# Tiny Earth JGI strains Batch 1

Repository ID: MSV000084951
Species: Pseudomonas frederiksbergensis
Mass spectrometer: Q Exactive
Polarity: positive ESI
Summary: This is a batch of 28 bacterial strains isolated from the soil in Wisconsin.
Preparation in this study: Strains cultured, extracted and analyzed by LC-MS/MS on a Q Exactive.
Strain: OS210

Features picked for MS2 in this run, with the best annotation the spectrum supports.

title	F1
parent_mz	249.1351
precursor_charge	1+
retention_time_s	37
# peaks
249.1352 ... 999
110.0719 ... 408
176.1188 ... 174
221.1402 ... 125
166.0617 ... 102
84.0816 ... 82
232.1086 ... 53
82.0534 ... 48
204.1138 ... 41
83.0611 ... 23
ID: Composition C12H17N4O2+; not identified further. Confidence 1.00.
Peak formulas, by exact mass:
  249.1352 = C12H17N4O2+ precursor
  232.1086 = C12H14N3O2+ (loss of NH3)
  204.1138 = C11H14N3O+ (loss of CH3NO)
  176.1188 = C10H14N3+ (loss of C2H3NO2)
  166.0617 = C7H8N3O2+ (loss of C5H9N)
  110.0719 = C5H8N3+
  84.0816 = C5H10N+
  83.0611 = C4H7N2+

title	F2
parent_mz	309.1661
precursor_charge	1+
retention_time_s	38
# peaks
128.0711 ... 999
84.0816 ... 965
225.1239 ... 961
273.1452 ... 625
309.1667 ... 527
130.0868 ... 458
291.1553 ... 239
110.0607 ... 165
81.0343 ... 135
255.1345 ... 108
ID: [M+H]+, C12H24N2O7, NC(CCCCNCC(=O)C(O)C(O)C(O)CO)C(=O)O, fructosyl-lysine [level 2]. (Carboxylic acids and derivatives).
Peak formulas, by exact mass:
  309.1667 = C12H25N2O7+ precursor
  291.1553 = C12H23N2O6+ (loss of H2O)
  273.1452 = C12H21N2O5+ (loss of 2 H2O)
  255.1345 = C12H19N2O4+ (loss of 3 H2O)
  225.1239 = C11H17N2O3+ (loss of CH8O4)
  130.0868 = C6H12NO2+
  128.0711 = C6H10NO2+
  110.0607 = C6H8NO+
  84.0816 = C5H10N+
  81.0343 = C5H5O+

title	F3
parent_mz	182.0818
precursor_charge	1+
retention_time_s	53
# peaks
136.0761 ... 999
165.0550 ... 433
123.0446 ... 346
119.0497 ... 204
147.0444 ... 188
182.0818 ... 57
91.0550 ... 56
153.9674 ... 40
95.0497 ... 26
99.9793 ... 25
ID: [M+H]+, C9H11NO3, NC(Cc1ccc(O)cc1)C(=O)O, Tyrosine [level 2]. Belongs to Carboxylic acids and derivatives.
Peak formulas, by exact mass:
  182.0818 = C9H12NO3+ precursor
  165.0550 = C9H9O3+ (loss of NH3)
  147.0444 = C9H7O2+ (loss of H2O + NH3)
  136.0761 = C8H10NO+ (loss of CH2O2)
  123.0446 = C7H7O2+ (loss of C2H5NO)
  119.0497 = C8H7O+ (loss of CH5NO2)
  95.0497 = C6H7O+ (loss of C3H5NO2)
  91.0550 = C7H7+ (loss of C2H5NO3)

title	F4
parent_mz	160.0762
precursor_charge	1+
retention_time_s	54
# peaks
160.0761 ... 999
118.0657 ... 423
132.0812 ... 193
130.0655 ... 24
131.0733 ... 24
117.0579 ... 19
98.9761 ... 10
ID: C10H10NO+; most likely C10H9NO as [M+H]+. No structure assigned. Likely class: Indoles and derivatives. Confidence 0.94.
Structure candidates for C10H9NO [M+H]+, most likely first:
  0.14 Indole-3-acetaldehyde, O=CCc1c[nH]c2ccccc12
  0.86 none of these
Peak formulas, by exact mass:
  160.0761 = C10H10NO+ precursor
  132.0812 = C9H10N+ (loss of CO)
  130.0655 = C9H8N+ (loss of CH2O)
  118.0657 = C8H8N+ (loss of C2H2O)

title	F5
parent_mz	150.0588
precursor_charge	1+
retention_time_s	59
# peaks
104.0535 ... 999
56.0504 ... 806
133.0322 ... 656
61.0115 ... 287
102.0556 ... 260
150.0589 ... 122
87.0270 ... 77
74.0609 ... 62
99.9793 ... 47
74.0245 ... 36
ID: C5H11NO2S, seen as [M+H]+. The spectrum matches Methionine, CSCCC(N)C(=O)O (MSI level 2). (Organic acids and derivatives / Carboxylic acids and derivatives).
Peak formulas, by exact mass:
  150.0589 = C5H12NO2S+ precursor
  133.0322 = C5H9O2S+ (loss of NH3)
  104.0535 = C4H10NS+ (loss of CH2O2)
  102.0556 = C4H8NO2+ (loss of CH4S)
  87.0270 = C4H7S+ (loss of CH5NO2)
  74.0609 = C3H8NO+ (loss of C2H4OS)
  74.0245 = C2H4NO2+ (loss of C3H8S)
  61.0115 = C2H5S+ (loss of C3H7NO2)
  56.0504 = C3H6N+ (loss of C2H6O2S)

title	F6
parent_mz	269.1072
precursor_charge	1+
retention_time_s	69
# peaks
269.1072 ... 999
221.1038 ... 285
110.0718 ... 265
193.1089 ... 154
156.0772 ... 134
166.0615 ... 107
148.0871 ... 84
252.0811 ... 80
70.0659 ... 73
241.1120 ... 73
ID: Composition C11H17N4O2S+; not identified further. Likely class: Carboxylic acids and derivatives. Confidence 0.94.
Peak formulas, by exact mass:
  269.1072 = C11H17N4O2S+ precursor
  252.0811 = C11H14N3O2S+ (loss of NH3)
  241.1120 = C10H17N4OS+ (loss of CO)
  221.1038 = C10H13N4O2+ (loss of CH4S)
  193.1089 = C9H13N4O+ (loss of C2H4OS)
  166.0615 = C7H8N3O2+
  156.0772 = C6H10N3O2+
  148.0871 = C8H10N3+
  110.0718 = C5H8N3+
  70.0659 = C4H8N+

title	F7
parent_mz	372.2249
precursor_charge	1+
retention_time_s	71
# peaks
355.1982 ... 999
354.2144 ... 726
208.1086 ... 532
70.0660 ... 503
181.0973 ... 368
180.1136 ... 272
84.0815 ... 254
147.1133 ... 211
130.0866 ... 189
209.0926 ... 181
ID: C16H30N5O5+; most likely C16H29N5O5 as [M+H]+. No structure assigned. Confidence 1.00.
Structure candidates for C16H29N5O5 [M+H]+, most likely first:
  0.24 Gln-Pro-Lys, NCCCCC(NC(=O)C1CCCN1C(=O)C(N)CCC(N)=O)C(=O)O
  0.76 none of these
Peak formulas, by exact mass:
  355.1982 = C16H27N4O5+ (loss of NH3)
  354.2144 = C16H28N5O4+ (loss of H2O)
  209.0926 = C10H13N2O3+
  208.1086 = C10H14N3O2+
  181.0973 = C9H13N2O2+
  180.1136 = C9H14N3O+
  147.1133 = C6H15N2O2+
  130.0866 = C6H12NO2+
  84.0815 = C5H10N+
  70.0660 = C4H8N+

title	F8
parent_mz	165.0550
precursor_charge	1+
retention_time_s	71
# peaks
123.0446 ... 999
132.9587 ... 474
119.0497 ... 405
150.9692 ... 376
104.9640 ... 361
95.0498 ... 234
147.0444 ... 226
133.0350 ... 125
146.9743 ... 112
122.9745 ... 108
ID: Composition C9H9O3+; not identified further. Confidence 1.00.
Peak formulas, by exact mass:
  147.0444 = C9H7O2+ (loss of H2O)
  123.0446 = C7H7O2+ (loss of C2H2O)
  119.0497 = C8H7O+ (loss of CH2O2)
  95.0498 = C6H7O+ (loss of C3H2O2)

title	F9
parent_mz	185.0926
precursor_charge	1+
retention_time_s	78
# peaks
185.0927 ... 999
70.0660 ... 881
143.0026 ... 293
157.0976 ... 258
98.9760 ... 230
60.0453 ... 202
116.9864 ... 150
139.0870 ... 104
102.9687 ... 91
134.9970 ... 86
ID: C8H13N2O3+; most likely C8H12N2O3 as [M+H]+. No structure assigned. Likely class: Carboxylic acids and derivatives. Confidence 0.94.
Structure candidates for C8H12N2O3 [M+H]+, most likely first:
  0.34 O=C1NC(CO)C(=O)N2CCCC12
  0.66 none of these
Peak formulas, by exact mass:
  185.0927 = C8H13N2O3+ precursor
  157.0976 = C7H13N2O2+ (loss of CO)
  139.0870 = C7H11N2O+ (loss of CH2O2)
  70.0660 = C4H8N+
  60.0453 = C2H6NO+

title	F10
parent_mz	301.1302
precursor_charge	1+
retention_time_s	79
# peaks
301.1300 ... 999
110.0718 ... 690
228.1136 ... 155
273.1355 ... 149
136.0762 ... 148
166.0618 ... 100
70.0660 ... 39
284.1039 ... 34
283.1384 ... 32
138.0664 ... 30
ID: Composition C15H17N4O3+; not identified further. Likely class: Carboxylic acids and derivatives. Confidence 0.97.
Structure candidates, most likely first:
  0.24 YH dipeptide, NC(Cc1ccc(O)cc1)C(=O)NC(Cc1cnc[nH]1)C(=O)O as [M+H-H2O]+
  0.05 histidyltyrosine, NC(Cc1cnc[nH]1)C(=O)NC(Cc1ccc(O)cc1)C(=O)O as [M+H-H2O]+
  0.03 O=C1NC(Cc2cnc[nH]2)C(=O)NC1Cc1ccc(O)cc1 as [M+H]+ (in silico)
  0.68 none of these
Peak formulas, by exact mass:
  301.1300 = C15H17N4O3+ precursor
  284.1039 = C15H14N3O3+ (loss of NH3)
  273.1355 = C14H17N4O2+ (loss of CO)
  228.1136 = C13H14N3O+ (loss of C2H3NO2)
  166.0618 = C7H8N3O2+
  138.0664 = C6H8N3O+
  136.0762 = C8H10NO+
  110.0718 = C5H8N3+
  70.0660 = C4H8N+

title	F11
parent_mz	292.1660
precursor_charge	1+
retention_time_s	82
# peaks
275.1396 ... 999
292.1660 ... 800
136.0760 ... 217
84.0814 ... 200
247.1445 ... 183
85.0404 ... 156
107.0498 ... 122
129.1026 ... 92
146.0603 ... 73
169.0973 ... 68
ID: C15H22N3O3+; most likely C15H21N3O3 as [M+H]+. No structure assigned. Likely class: Carboxylic acids and derivatives. Confidence 0.96.
Peak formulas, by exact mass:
  292.1660 = C15H22N3O3+ precursor
  275.1396 = C15H19N2O3+ (loss of NH3)
  247.1445 = C14H19N2O2+ (loss of CH3NO)
  169.0973 = C8H13N2O2+
  146.0603 = C9H8NO+
  136.0760 = C8H10NO+
  129.1026 = C6H13N2O+
  107.0498 = C7H7O+
  85.0404 = C3H5N2O+
  84.0814 = C5H10N+

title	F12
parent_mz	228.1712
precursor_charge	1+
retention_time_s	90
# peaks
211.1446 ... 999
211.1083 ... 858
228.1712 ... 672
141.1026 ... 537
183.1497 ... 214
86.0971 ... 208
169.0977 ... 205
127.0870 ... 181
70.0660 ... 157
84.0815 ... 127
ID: Composition C11H22N3O2+; not identified further. Confidence 0.94.
Peak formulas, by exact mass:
  228.1712 = C11H22N3O2+ precursor
  211.1446 = C11H19N2O2+ (loss of NH3)
  183.1497 = C10H19N2O+ (loss of CH3NO)
  169.0977 = C8H13N2O2+ (loss of C3H9N)
  141.1026 = C7H13N2O+ (loss of C4H9NO)
  127.0870 = C6H11N2O+
  86.0971 = C5H12N+
  84.0815 = C5H10N+
  70.0660 = C4H8N+

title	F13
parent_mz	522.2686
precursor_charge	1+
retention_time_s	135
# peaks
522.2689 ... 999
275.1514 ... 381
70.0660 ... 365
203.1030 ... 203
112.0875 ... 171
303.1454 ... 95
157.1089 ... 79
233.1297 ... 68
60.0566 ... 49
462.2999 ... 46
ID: C23H36N7O7+; most likely C23H35N7O7 as [M+H]+. No structure assigned. Likely class: Polypeptides. Confidence 0.95.
Structure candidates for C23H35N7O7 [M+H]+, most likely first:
  0.17 N=C(N)NCCCC(N)C(=O)NC(Cc1ccc(O)cc1)C(=O)N1CCCC1C(=O)NC(CO)C(=O)O (in silico)
  0.83 none of these
Peak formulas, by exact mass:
  522.2689 = C23H36N7O7+ precursor
  275.1514 = C14H19N4O2+
  233.1297 = C13H17N2O2+
  203.1030 = C8H15N2O4+
  157.1089 = C6H13N4O+
  112.0875 = C5H10N3+
  70.0660 = C4H8N+

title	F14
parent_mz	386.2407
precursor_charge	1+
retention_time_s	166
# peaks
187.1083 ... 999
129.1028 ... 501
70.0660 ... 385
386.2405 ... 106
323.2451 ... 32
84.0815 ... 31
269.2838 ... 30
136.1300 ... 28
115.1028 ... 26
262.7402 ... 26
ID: C17H32N5O5+; most likely C17H31N5O5 as [M+H]+. No structure assigned. Likely class: Polypeptides. Confidence 0.97.
Structure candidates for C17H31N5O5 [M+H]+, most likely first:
  0.14 CC(NC(=O)C1CCCN1C(=O)C(C)NC(=O)C(N)CCCCN)C(=O)O (in silico)
  0.03 CC(N)C(=O)NC(CCCCN)C(=O)N1CCCC1C(=O)NC(C)C(=O)O (in silico)
  0.83 none of these
Peak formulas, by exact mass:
  386.2405 = C17H32N5O5+ precursor
  187.1083 = C8H15N2O3+
  129.1028 = C6H13N2O+
  70.0660 = C4H8N+

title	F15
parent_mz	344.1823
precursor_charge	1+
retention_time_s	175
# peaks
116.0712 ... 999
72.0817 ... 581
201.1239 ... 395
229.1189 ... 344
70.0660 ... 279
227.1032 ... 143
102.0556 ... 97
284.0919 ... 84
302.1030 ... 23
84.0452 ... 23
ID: C15H26N3O6+; most likely C15H25N3O6 as [M+H]+. No structure assigned. Likely class: Carboxylic acids and derivatives. Confidence 0.99.
Structure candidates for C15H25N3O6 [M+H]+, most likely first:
  0.38 Val-Glu-Pro, CC(C)C(N)C(=O)NC(CCC(=O)O)C(=O)N1CCCC1C(=O)O
  0.11 Glu-Val-Pro, CC(C)C(NC(=O)C(N)CCC(=O)O)C(=O)N1CCCC1C(=O)O
  0.51 none of these
Peak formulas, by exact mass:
  229.1189 = C10H17N2O4+
  227.1032 = C10H15N2O4+
  201.1239 = C9H17N2O3+
  116.0712 = C5H10NO2+
  102.0556 = C4H8NO2+
  72.0817 = C4H10N+
  70.0660 = C4H8N+

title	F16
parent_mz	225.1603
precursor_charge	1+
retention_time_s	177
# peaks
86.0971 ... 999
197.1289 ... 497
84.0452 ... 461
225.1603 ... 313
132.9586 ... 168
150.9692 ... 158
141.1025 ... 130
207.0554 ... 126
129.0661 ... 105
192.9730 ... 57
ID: Composition C12H21N2O2+; not identified further. Confidence 0.96.
Peak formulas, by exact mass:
  225.1603 = C12H21N2O2+ precursor
  197.1289 = C10H17N2O2+ (loss of C2H4)
  141.1025 = C7H13N2O+ (loss of C5H8O)
  129.0661 = C5H9N2O2+ (loss of C7H12)
  86.0971 = C5H12N+
  84.0452 = C4H6NO+

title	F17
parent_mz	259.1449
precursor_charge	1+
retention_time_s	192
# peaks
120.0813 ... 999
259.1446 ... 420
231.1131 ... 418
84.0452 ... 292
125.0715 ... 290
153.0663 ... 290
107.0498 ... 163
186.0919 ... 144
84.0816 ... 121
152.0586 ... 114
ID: Composition C15H19N2O2+; not identified further. Confidence 0.94.
Peak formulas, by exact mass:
  259.1446 = C15H19N2O2+ precursor
  231.1131 = C13H15N2O2+ (loss of C2H4)
  186.0919 = C12H12NO+ (loss of C3H7NO)
  153.0663 = C7H9N2O2+
  152.0586 = C7H8N2O2+•
  125.0715 = C6H9N2O+
  120.0813 = C8H10N+
  107.0498 = C7H7O+
  84.0816 = C5H10N+
  84.0452 = C4H6NO+

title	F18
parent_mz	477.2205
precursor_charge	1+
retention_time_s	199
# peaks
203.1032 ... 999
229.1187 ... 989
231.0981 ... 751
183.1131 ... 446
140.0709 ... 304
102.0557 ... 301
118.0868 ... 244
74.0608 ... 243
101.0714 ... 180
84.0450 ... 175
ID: C19H33N4O10+; most likely C19H32N4O10 as [M+H]+. No structure assigned. Likely class: Polypeptides. Confidence 0.98.
Structure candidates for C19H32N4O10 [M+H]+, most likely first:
  0.16 CC(C)C(NC(=O)C(CCC(=O)O)NC(=O)C(CCC(=O)O)NC(=O)C(N)C(C)O)C(=O)O (in silico)
  0.84 none of these
Peak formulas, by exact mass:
  231.0981 = C9H15N2O5+
  229.1187 = C10H17N2O4+
  203.1032 = C8H15N2O4+
  183.1131 = C9H15N2O2+
  140.0709 = C7H10NO2+
  118.0868 = C5H12NO2+
  102.0557 = C4H8NO2+
  101.0714 = C4H9N2O+
  84.0450 = C4H6NO+
  74.0608 = C3H8NO+

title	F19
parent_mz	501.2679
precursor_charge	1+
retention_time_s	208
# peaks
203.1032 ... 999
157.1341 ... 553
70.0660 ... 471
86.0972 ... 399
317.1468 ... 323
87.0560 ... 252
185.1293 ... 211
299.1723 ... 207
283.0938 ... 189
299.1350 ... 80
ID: C21H37N6O8+; most likely C21H36N6O8 as [M+H]+. No structure assigned. Likely class: Polypeptides. Confidence 0.97.
Structure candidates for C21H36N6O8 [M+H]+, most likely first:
  0.16 CC(C)CC(NC(=O)C(C)N)C(=O)NC(CC(N)=O)C(=O)N1CCCC1C(=O)NC(CO)C(=O)O (in silico)
  0.03 CC(C)CC(NC(=O)C(C)N)C(=O)NC(CC(N)=O)C(=O)NC(CO)C(=O)N1CCCC1C(=O)O
  0.81 none of these
Peak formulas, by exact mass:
  317.1468 = C12H21N4O6+
  299.1723 = C13H23N4O4+
  283.0938 = C12H15N2O6+
  203.1032 = C8H15N2O4+
  185.1293 = C9H17N2O2+
  157.1341 = C8H17N2O+
  87.0560 = C3H7N2O+
  86.0972 = C5H12N+
  70.0660 = C4H8N+

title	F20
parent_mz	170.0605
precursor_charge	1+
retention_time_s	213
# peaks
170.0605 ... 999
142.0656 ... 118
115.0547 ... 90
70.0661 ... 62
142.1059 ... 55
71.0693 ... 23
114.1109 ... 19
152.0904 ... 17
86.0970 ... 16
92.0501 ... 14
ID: Composition C11H8NO+; not identified further. Confidence 1.00.
Structure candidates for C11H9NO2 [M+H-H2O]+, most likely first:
  0.30 3-amino-2-naphthoic acid, Nc1cc2ccccc2cc1C(=O)O
  0.20 Indoleacrylic acid, O=C(O)C=Cc1c[nH]c2ccccc12
  0.50 none of these
Peak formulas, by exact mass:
  170.0605 = C11H8NO+ precursor
  142.0656 = C10H8N+ (loss of CO)
  115.0547 = C9H7+ (loss of C2HNO)
